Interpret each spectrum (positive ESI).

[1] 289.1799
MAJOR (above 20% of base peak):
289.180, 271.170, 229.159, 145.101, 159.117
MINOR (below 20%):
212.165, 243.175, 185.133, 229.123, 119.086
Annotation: The ion is C18H25O3+. Confidence 1.00. Retention time: 504 s.
Fragment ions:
- 119.086 C9H11+ loss of C9H14O3
- 145.101 C11H13+ loss of C7H12O3
- 159.117 C12H15+ loss of C6H10O3
- 185.133 C14H17+ loss of C4H8O3
- 229.123 C15H17O2+ loss of C3H8O
- 229.159 C16H21O+ loss of C2H4O2
- 243.175 C17H23O+ loss of CH2O2
- 271.170 C18H23O2+ loss of H2O
- 289.180 precursor

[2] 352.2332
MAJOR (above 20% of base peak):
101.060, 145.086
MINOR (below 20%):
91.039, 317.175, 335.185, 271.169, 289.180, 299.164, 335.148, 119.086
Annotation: C16H34NO7+; most likely C16H30O7 as [M+NH4]+. No structure assigned. Confidence 0.96. Retention time: 506 s.
Fragment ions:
- 91.039 C3H7O3+
- 101.060 C5H9O2+
- 119.086 C9H11+
- 145.086 C7H13O3+

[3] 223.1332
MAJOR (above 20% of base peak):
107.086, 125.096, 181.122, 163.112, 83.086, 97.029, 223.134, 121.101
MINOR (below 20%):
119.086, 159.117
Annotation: The ion is C13H19O3+. Confidence 1.00. Retention time: 507 s.
Fragment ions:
- 83.086 C6H11+ loss of C7H8O3
- 97.029 C5H5O2+ loss of C8H14O
- 107.086 C8H11+ loss of C5H8O3
- 119.086 C9H11+ loss of C4H8O3
- 121.101 C9H13+ loss of C4H6O3
- 125.096 C8H13O+ loss of C5H6O2
- 159.117 C12H15+ loss of CH2O2 + H2O
- 163.112 C11H15O+ loss of C2H4O2
- 181.122 C11H17O2+ loss of C2H2O
- 223.134 precursor

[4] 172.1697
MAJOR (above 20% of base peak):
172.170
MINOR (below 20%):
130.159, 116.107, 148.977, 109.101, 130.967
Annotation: C10H22NO+; most likely C10H21NO as [M+H]+. No structure assigned. Likely class: Carboxylic acids and derivatives. Confidence 0.98. Retention time: 508 s.
Chance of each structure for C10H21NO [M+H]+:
- N,N-Dibutylacetamide, CCCCN(CCCC)C(C)=O 17%
- something else 83%
Fragment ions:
- 109.101 C8H13+ loss of C2H9NO
- 116.107 C6H14NO+ loss of C4H8
- 130.159 C8H20N+ loss of C2H2O
- 172.170 precursor

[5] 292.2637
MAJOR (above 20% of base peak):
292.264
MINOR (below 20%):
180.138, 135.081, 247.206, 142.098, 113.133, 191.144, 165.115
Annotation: C19H34NO+; most likely C19H33NO as [M+H]+. No structure assigned. Likely class: Benzene and substituted derivatives. Confidence 0.98. Retention time: 512 s.
Fragment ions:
- 113.133 C8H17+ loss of C11H17NO
- 135.081 C9H11O+ loss of C10H23N
- 180.138 C11H18NO+ loss of C8H16
- 191.144 C13H19O+ loss of C6H15N
- 247.206 C17H27O+ loss of C2H7N
- 292.264 precursor

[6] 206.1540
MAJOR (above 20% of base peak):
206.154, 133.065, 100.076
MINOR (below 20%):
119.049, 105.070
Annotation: C13H20NO+; most likely C13H19NO as [M+H]+. No structure assigned. Likely class: Benzene and substituted derivatives. Confidence 0.99. Retention time: 515 s.
Fragment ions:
- 100.076 C5H10NO+ loss of C8H10
- 119.049 C8H7O+ loss of C5H13N
- 133.065 C9H9O+ loss of C4H11N
- 206.154 precursor

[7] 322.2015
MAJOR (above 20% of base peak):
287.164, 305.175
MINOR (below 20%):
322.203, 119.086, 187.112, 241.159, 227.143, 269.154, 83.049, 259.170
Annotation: C18H28NO4+; most likely C18H24O4 as [M+NH4]+. No structure assigned. Confidence 0.98. Retention time: 517 s.
Chance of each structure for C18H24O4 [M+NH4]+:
- CC1=CC(=O)C(C)(CCC(=O)O)C2C3CC4CC12CC4(C)O3 14%
- CC(C=CC1(O)C(C)=C(C2CC2)C(=O)CC1(C)C)=CC(=O)O 13%
- C=CCC1=C(C)C(O)(C=CC(C)=CC(=O)O)C(C)(C)CC1=O 6%
- CC12CCC34CC3(CC(=O)O)C(=O)CCC4C1(C)CCC2=O 6%
- something else 61%
Fragment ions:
- 83.049 C5H7O+
- 119.086 C9H11+
- 187.112 C13H15O+ loss of C5H13NO3
- 227.143 C16H19O+ loss of C2H9NO3
- 241.159 C17H21O+ loss of CH7NO3
- 259.170 C17H23O2+ loss of CH5NO2
- 269.154 C18H21O2+ loss of 2 H2O + NH3
- 287.164 C18H23O3+ loss of H2O + NH3
- 305.175 C18H25O4+ loss of NH3
- 322.203 precursor

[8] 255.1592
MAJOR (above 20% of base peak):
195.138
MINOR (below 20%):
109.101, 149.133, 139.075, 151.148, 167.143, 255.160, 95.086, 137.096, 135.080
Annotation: The ion is C14H23O4+. Confidence 0.99. Retention time: 517 s.
Fragment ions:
- 95.086 C7H11+ loss of C7H12O4
- 109.101 C8H13+ loss of C6H10O4
- 135.080 C9H11O+ loss of C5H12O3
- 137.096 C9H13O+ loss of C5H10O3
- 139.075 C8H11O2+ loss of C6H12O2
- 149.133 C11H17+ loss of C3H6O4
- 151.148 C11H19+ loss of C3H4O4
- 167.143 C11H19O+ loss of C3H4O3
- 195.138 C12H19O2+ loss of C2H4O2
- 255.160 precursor

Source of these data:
Source given for the study: environmental samples
Acquired on: Q Exactive
Preparation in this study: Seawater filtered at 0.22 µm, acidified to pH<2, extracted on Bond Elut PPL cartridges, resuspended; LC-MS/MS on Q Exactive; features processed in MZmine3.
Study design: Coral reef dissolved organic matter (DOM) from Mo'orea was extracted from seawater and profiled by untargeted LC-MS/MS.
Method: Q Exactive LC-MS/MS, PPL extract
Material: seawater DOM (PPL extract)
Setting: coral reef, Mo'orea
Project: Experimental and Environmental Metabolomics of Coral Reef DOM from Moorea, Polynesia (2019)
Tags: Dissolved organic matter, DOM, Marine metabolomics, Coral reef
